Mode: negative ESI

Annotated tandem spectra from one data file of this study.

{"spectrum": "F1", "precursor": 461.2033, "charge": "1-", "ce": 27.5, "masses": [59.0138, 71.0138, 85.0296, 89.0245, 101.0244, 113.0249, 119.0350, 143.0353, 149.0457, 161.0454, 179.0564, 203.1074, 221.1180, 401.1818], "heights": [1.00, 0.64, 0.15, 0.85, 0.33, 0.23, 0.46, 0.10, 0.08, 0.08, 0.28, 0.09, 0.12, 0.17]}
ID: Composition C21H33O11-; not identified further.
Assigned peaks: 59.0138 C2H3O2-; 71.0138 C3H3O2-; 85.0296 C4H5O2-; 89.0245 C3H5O3-; 101.0244 C4H5O3-; 113.0249 C5H5O3-; 119.0350 C4H7O4-; 143.0353 C6H7O4-; 149.0457 C5H9O5-; 161.0454 C6H9O5-; 179.0564 C6H11O6-; 203.1074 C13H15O2-; 221.1180 C13H17O3-; 401.1818 C19H29O9- (loss of C2H4O2)

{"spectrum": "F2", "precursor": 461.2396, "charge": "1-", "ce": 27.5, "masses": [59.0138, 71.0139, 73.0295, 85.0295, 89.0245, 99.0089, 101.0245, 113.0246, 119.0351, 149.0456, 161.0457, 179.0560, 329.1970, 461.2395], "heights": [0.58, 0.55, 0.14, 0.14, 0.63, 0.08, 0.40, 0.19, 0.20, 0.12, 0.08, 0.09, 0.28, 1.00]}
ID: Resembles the [M-H]- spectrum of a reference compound (CC1(C)C2CC=C(COC3OC(COC4OCC(O)(CO)C4O)C(O)C(O)C3O)C1C2, m/z 445.2079); the precursor differs by +CH4. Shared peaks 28, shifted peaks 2. Formula C22H38O10, [M-H]-. The link is tentative.
Assigned peaks: 59.0138 C2H3O2-; 71.0139 C3H3O2-; 73.0295 C3H5O2-; 85.0295 C4H5O2-; 89.0245 C3H5O3-; 99.0089 C4H3O3-; 101.0245 C4H5O3-; 113.0246 C5H5O3-; 119.0351 C4H7O4-; 149.0456 C5H9O5-; 161.0457 C6H9O5-; 329.1970 C17H29O6-; 461.2395 C22H37O10- precursor

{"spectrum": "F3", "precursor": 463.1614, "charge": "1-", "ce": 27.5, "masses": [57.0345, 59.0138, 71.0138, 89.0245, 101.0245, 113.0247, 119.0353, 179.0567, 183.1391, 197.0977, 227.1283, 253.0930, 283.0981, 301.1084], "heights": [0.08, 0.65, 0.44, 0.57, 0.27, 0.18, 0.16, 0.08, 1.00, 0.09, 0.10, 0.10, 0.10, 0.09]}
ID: Formula only (level 4): C23H28O10, [M-H]-.
Assigned peaks: 57.0345 C3H5O-; 59.0138 C2H3O2-; 71.0138 C3H3O2-; 89.0245 C3H5O3-; 101.0245 C4H5O3-; 113.0247 C5H5O3-; 119.0353 C4H7O4-; 179.0567 C6H11O6-; 183.1391 C11H19O2-; 197.0977 C14H13O-; 253.0930 C9H17O8-; 283.0981 C17H15O4-; 301.1084 C17H17O5-

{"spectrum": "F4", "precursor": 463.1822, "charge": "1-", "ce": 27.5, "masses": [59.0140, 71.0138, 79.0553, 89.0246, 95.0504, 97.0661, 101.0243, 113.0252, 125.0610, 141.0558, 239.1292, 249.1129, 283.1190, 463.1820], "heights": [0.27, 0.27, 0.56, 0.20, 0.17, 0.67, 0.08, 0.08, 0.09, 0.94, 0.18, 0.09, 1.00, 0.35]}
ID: Composition C20H31O12-; not identified further.
Assigned peaks: 59.0140 C2H3O2-; 71.0138 C3H3O2-; 79.0553 C6H7-; 89.0246 C3H5O3-; 95.0504 C6H7O-; 97.0661 C6H9O-; 101.0243 C4H5O3-; 113.0252 C5H5O3-; 125.0610 C7H9O2-; 141.0558 C7H9O3-; 239.1292 C13H19O4-; 249.1129 C14H17O4-; 283.1190 C14H19O6-; 463.1820 C20H31O12- precursor

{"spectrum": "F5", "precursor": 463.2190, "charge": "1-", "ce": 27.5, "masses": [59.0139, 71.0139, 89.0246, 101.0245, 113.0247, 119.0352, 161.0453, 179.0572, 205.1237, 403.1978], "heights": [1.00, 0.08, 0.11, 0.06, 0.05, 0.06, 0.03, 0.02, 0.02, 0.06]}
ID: Composition C21H35O11-; not identified further. Class: Prenol lipids.
Assigned peaks: 59.0139 C2H3O2-; 71.0139 C3H3O2-; 89.0246 C3H5O3-; 101.0245 C4H5O3-; 113.0247 C5H5O3-; 119.0352 C4H7O4-; 403.1978 C19H31O9- (loss of C2H4O2)

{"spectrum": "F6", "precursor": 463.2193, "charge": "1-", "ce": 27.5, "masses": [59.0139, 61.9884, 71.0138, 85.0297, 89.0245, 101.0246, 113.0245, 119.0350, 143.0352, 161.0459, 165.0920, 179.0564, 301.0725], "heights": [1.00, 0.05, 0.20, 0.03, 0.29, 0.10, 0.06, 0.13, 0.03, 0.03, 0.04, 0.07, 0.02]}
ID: Composition C21H35O11-; not identified further.
Assigned peaks: 59.0139 C2H3O2-; 71.0138 C3H3O2-; 89.0245 C3H5O3-; 101.0246 C4H5O3-; 113.0245 C5H5O3-; 119.0350 C4H7O4-; 165.0920 C10H13O2-; 179.0564 C6H11O6-

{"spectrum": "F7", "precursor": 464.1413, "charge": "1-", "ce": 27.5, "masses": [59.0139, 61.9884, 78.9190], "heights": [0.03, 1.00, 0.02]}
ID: Precursor ion composition C18H26NO13-; no structure assigned.

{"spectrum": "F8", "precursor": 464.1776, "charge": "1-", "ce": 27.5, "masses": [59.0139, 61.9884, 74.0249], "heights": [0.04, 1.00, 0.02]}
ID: The ion is best explained as C19H30NO12-.

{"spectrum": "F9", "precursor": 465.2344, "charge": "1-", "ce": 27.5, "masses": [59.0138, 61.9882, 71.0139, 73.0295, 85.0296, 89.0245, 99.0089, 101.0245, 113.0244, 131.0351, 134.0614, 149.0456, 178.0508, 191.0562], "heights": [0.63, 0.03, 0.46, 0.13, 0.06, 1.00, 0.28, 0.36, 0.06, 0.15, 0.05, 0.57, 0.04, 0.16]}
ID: Ion C21H37O11-, likely [M-H]- of C21H38O11; structure open.
Assigned peaks: 59.0138 C2H3O2-; 71.0139 C3H3O2-; 73.0295 C3H5O2-; 85.0296 C4H5O2-; 89.0245 C3H5O3-; 99.0089 C4H3O3-; 101.0245 C4H5O3-; 113.0244 C5H5O3-; 131.0351 C5H7O4-; 149.0456 C5H9O5-; 191.0562 C7H11O6-

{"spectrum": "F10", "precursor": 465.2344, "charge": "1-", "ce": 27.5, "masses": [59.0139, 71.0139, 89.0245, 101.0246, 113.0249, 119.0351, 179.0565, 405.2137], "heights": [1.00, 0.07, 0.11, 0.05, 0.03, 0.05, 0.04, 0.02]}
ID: Composition C21H37O11-; not identified further.
Assigned peaks: 59.0139 C2H3O2-; 71.0139 C3H3O2-; 89.0245 C3H5O3-; 101.0246 C4H5O3-; 119.0351 C4H7O4-; 179.0565 C6H11O6-

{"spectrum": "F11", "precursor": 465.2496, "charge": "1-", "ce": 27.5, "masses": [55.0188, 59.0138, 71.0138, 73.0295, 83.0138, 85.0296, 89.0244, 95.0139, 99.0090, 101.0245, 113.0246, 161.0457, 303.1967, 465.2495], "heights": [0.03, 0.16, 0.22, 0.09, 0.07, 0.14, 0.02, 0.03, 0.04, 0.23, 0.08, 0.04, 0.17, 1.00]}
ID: Ion C25H37O8-, likely [M-H]- of C25H38O8; structure open.
Assigned peaks: 55.0188 C3H3O-; 59.0138 C2H3O2-; 71.0138 C3H3O2-; 73.0295 C3H5O2-; 83.0138 C4H3O2-; 85.0296 C4H5O2-; 89.0244 C3H5O3-; 95.0139 C5H3O2-; 99.0090 C4H3O3-; 101.0245 C4H5O3-; 113.0246 C5H5O3-; 161.0457 C6H9O5-; 303.1967 C19H27O3-; 465.2495 C25H37O8- precursor

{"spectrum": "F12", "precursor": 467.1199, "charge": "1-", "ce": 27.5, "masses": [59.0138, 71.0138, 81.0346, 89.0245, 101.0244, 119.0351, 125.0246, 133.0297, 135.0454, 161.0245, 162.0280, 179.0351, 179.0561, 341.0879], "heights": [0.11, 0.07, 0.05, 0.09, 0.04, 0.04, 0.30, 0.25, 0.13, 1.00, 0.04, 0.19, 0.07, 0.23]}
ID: Composition C21H23O12-; not identified further. Class: Cinnamic acids and derivatives.
Assigned peaks: 59.0138 C2H3O2-; 71.0138 C3H3O2-; 81.0346 C5H5O-; 89.0245 C3H5O3-; 101.0244 C4H5O3-; 125.0246 C6H5O3-; 133.0297 C8H5O2-; 135.0454 C8H7O2-; 161.0245 C9H5O3-; 179.0351 C9H7O4-; 179.0561 C6H11O6-; 341.0879 C15H17O9-

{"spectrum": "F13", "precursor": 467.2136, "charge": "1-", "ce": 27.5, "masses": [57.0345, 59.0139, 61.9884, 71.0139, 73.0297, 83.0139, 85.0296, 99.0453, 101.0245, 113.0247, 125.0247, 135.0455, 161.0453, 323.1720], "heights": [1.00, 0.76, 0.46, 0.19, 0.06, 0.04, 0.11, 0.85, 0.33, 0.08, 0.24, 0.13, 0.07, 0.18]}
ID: Composition C20H35O12-; not identified further.
Assigned peaks: 57.0345 C3H5O-; 59.0139 C2H3O2-; 71.0139 C3H3O2-; 73.0297 C3H5O2-; 85.0296 C4H5O2-; 99.0453 C5H7O2-; 101.0245 C4H5O3-; 113.0247 C5H5O3-; 125.0247 C6H5O3-; 135.0455 C8H7O2-; 161.0453 C6H9O5-; 323.1720 C14H27O8-

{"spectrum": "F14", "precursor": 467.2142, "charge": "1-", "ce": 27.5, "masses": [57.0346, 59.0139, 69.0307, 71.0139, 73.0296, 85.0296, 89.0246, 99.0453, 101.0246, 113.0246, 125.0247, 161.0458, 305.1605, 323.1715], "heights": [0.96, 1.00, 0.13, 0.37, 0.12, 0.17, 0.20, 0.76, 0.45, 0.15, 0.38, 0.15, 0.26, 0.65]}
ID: Ion C20H35O12-, likely [M-H]- of C20H36O12; structure open.
Assigned peaks: 57.0346 C3H5O-; 59.0139 C2H3O2-; 71.0139 C3H3O2-; 73.0296 C3H5O2-; 85.0296 C4H5O2-; 89.0246 C3H5O3-; 99.0453 C5H7O2-; 101.0246 C4H5O3-; 113.0246 C5H5O3-; 125.0247 C6H5O3-; 161.0458 C6H9O5-; 305.1605 C14H25O7-; 323.1715 C14H27O8-

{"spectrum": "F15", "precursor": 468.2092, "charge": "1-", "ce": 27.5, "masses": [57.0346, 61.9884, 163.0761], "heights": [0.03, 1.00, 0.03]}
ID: The ion is best explained as C19H34NO12-.

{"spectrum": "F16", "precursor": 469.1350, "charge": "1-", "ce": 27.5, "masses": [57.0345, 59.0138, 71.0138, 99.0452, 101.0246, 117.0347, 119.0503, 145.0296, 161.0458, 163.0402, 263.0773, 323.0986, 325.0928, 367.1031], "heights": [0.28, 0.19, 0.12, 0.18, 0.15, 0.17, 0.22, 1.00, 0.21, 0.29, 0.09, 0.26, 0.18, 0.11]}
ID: Composition C21H25O12-; not identified further.
Assigned peaks: 57.0345 C3H5O-; 59.0138 C2H3O2-; 71.0138 C3H3O2-; 99.0452 C5H7O2-; 101.0246 C4H5O3-; 117.0347 C8H5O-; 119.0503 C8H7O-; 145.0296 C9H5O2-; 161.0458 C6H9O5-; 163.0402 C9H7O3-; 263.0773 C10H15O8-; 323.0986 C12H19O10-; 325.0928 C15H17O8-; 367.1031 C17H19O9-

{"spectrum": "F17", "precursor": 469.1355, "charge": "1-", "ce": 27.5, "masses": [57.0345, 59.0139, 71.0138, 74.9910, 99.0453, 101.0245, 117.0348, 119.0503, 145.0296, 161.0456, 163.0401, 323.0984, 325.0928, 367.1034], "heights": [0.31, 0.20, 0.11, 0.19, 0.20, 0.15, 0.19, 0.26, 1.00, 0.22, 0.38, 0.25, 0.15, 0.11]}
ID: Composition C21H25O12-; not identified further.
Assigned peaks: 57.0345 C3H5O-; 59.0139 C2H3O2-; 71.0138 C3H3O2-; 99.0453 C5H7O2-; 101.0245 C4H5O3-; 117.0348 C8H5O-; 119.0503 C8H7O-; 145.0296 C9H5O2-; 161.0456 C6H9O5-; 163.0401 C9H7O3-; 323.0984 C12H19O10-; 325.0928 C15H17O8-; 367.1034 C17H19O9-

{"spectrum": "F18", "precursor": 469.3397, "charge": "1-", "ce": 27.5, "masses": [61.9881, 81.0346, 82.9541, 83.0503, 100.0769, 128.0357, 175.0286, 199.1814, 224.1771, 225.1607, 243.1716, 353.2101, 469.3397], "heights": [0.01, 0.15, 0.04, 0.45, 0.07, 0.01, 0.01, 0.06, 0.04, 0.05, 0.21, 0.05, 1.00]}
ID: Ion C24H45N4O5-, likely [M-H]- of C24H46N4O5; structure open.
Assigned peaks: 81.0346 C5H5O-; 83.0503 C5H7O-; 100.0769 C5H10NO-; 199.1814 C11H23N2O-; 224.1771 C12H22N3O-; 225.1607 C12H21N2O2-; 243.1716 C12H23N2O3-; 353.2101 C18H29N2O5-; 469.3397 C24H45N4O5- precursor
Candidates for C24H46N4O5 [M-H]-, with the chance of each: NCCCCCCNC(=O)CCCCC(=O)NCCCCCCNC(=O)CCCCC(=O)O: 43%; other: 57%

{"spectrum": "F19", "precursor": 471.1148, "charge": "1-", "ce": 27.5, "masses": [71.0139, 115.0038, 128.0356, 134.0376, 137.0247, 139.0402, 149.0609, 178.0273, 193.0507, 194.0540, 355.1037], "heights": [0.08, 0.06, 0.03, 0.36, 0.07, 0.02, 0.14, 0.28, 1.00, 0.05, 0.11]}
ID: Ion C20H23O13-, likely [M-H]- of C20H24O13; structure open.
Assigned peaks: 71.0139 C3H3O2-; 115.0038 C4H3O4-; 134.0376 C8H6O2-•; 137.0247 C7H5O3-; 149.0609 C9H9O2-; 178.0273 C9H6O4-•; 193.0507 C10H9O4-; 355.1037 C16H19O9-
Candidates for C20H24O13 [M-H]-, with the chance of each: COc1cc(C=CC(=O)OC(CC(=O)O)C(=O)O)ccc1OC1OC(CO)C(O)C(O)C1O (in silico): 13%; other: 87%

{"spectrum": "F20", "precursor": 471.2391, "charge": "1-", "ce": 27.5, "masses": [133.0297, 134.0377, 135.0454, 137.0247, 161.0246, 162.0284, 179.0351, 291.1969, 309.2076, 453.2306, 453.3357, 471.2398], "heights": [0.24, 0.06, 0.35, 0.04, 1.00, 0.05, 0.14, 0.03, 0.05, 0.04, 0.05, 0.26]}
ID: Ion C27H35O7-, likely [M-H]- of C27H36O7; structure open. Class: Prenol lipids.
Assigned peaks: 133.0297 C8H5O2-; 135.0454 C8H7O2-; 137.0247 C7H5O3-; 161.0246 C9H5O3-; 179.0351 C9H7O4-; 309.2076 C18H29O4-; 453.2306 C27H33O6- (loss of H2O); 471.2398 C27H35O7- precursor

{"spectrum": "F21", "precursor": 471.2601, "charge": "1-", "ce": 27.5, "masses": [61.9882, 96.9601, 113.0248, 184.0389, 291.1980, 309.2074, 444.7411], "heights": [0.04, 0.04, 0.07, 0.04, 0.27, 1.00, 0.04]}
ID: Ion C24H39O9-, likely [M-H]- of C24H40O9; structure open.
Assigned peaks: 113.0248 C5H5O3-; 291.1980 C18H27O3-; 309.2074 C18H29O4-

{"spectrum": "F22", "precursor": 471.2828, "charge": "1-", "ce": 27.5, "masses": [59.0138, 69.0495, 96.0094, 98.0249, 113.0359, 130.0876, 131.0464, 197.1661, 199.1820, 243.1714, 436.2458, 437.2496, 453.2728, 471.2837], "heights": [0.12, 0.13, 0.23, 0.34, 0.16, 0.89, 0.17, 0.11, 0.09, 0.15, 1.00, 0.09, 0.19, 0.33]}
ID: Ion C22H39N4O7-, likely [M-H]- of C22H40N4O7; structure open.
Assigned peaks: 59.0138 C2H3O2-; 96.0094 C4H2NO2-; 98.0249 C4H4NO2-; 113.0359 C4H5N2O2-; 130.0876 C6H12NO2-; 131.0464 C4H7N2O3-; 197.1661 C11H21N2O-; 199.1820 C11H23N2O-; 243.1714 C12H23N2O3-; 436.2458 C22H34N3O6- (loss of H2O + NH3); 453.2728 C22H37N4O6- (loss of H2O); 471.2837 C22H39N4O7- precursor

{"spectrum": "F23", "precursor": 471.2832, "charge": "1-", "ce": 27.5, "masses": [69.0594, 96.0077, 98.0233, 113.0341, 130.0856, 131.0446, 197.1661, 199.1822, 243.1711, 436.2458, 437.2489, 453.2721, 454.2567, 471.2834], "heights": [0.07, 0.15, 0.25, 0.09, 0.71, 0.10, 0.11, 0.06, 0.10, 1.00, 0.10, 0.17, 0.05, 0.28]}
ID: Ion C22H39N4O7-, likely [M-H]- of C22H40N4O7; structure open.
Assigned peaks: 197.1661 C11H21N2O-; 199.1822 C11H23N2O-; 243.1711 C12H23N2O3-; 436.2458 C22H34N3O6- (loss of H2O + NH3); 453.2721 C22H37N4O6- (loss of H2O); 454.2567 C22H36N3O7- (loss of NH3); 471.2834 C22H39N4O7- precursor

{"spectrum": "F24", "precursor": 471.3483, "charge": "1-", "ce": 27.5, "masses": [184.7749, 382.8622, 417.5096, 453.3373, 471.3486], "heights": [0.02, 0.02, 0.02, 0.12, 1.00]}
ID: Ion C30H47O4-, likely [M-H]- of C30H48O4; structure open.
Assigned peaks: 453.3373 C30H45O3- (loss of H2O); 471.3486 C30H47O4- precursor
Candidates for C30H48O4 [M-H]-, with the chance of each: Pomolic acid, CC1CCC2(C(=O)O)CCC3(C)C(=CCC4C5(C)CCC(O)C(C)(C)C5CCC43C)C2C1(C)O: 30%; other: 70%

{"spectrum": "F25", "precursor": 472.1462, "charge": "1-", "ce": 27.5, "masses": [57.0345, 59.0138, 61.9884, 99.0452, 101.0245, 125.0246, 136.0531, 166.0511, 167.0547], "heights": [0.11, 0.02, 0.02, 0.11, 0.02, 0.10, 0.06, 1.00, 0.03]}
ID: C20H26NO12- fits the precursor and fragments; [M-H]- of C20H27NO12. Structure not assigned.
Assigned peaks: 57.0345 C3H5O-; 99.0452 C5H7O2-; 125.0246 C6H5O3-; 166.0511 C8H8NO3-

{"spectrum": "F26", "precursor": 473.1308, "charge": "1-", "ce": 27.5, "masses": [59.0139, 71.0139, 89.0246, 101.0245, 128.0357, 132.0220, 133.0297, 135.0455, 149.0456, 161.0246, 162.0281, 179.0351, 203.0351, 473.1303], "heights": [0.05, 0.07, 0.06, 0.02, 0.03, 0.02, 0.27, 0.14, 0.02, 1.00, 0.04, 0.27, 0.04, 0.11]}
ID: Level 3: related to the [M-H]- ion of Regaloside C, O=C(C=Cc1ccc(O)c(O)c1)OCC(O)COC1OC(CO)C(O)C(O)C1O, with +C2H2O2 (+58.0055 Da). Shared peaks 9, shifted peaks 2. Formula C20H26O13, [M-H]-. The scaffold is a hypothesis.
Assigned peaks: 59.0139 C2H3O2-; 71.0139 C3H3O2-; 89.0246 C3H5O3-; 101.0245 C4H5O3-; 133.0297 C8H5O2-; 135.0455 C8H7O2-; 149.0456 C5H9O5-; 161.0246 C9H5O3-; 179.0351 C9H7O4-; 473.1303 C20H25O13- precursor

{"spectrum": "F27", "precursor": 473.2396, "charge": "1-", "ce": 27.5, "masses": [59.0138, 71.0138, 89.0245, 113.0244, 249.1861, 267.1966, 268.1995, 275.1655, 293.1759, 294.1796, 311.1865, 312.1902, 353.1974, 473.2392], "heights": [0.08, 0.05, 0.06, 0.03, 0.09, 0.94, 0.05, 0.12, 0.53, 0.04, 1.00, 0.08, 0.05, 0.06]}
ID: Ion formula probably C23H37O10-.
Assigned peaks: 59.0138 C2H3O2-; 71.0138 C3H3O2-; 89.0245 C3H5O3-; 249.1861 C16H25O2-; 267.1966 C16H27O3-; 275.1655 C17H23O3-; 293.1759 C17H25O4-; 311.1865 C17H27O5-; 353.1974 C19H29O6-; 473.2392 C23H37O10- precursor

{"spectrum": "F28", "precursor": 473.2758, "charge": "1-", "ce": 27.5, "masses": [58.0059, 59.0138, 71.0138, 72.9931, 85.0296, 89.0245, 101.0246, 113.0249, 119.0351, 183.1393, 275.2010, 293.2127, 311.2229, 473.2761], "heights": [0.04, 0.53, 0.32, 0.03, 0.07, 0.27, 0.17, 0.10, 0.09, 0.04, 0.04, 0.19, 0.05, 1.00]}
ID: Composition C24H41O9-; not identified further. Class: Fatty Acyls.
Assigned peaks: 59.0138 C2H3O2-; 71.0138 C3H3O2-; 72.9931 C2HO3-; 85.0296 C4H5O2-; 89.0245 C3H5O3-; 101.0246 C4H5O3-; 113.0249 C5H5O3-; 119.0351 C4H7O4-; 183.1393 C11H19O2-; 293.2127 C18H29O3-; 311.2229 C18H31O4-; 473.2761 C24H41O9- precursor

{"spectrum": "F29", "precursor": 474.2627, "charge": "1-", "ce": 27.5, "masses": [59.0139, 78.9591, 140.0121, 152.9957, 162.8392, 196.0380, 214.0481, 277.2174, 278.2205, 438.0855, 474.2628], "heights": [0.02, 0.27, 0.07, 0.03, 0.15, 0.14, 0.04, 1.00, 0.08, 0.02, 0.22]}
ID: Lipid: LPE 18:3 (C23H42NO7P, [M-H]-).
Assigned peaks: 78.9591 O3P-; 140.0121 C2H7NO4P-; 196.0380 C5H11NO5P-; 214.0481 C5H13NO6P-; 277.2174 C18H29O2-; 474.2628 C23H41NO7P- precursor

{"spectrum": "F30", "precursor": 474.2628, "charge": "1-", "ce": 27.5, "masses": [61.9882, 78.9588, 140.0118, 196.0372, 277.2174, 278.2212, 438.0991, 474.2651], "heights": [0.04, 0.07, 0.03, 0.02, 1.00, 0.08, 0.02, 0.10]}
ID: LPE 18:3, C23H42NO7P, [M-H]-; lysophosphatidylethanolamine by its class-specific fragments.
Assigned peaks: 78.9588 O3P-; 277.2174 C18H29O2-; 474.2651 C23H41NO7P- precursor
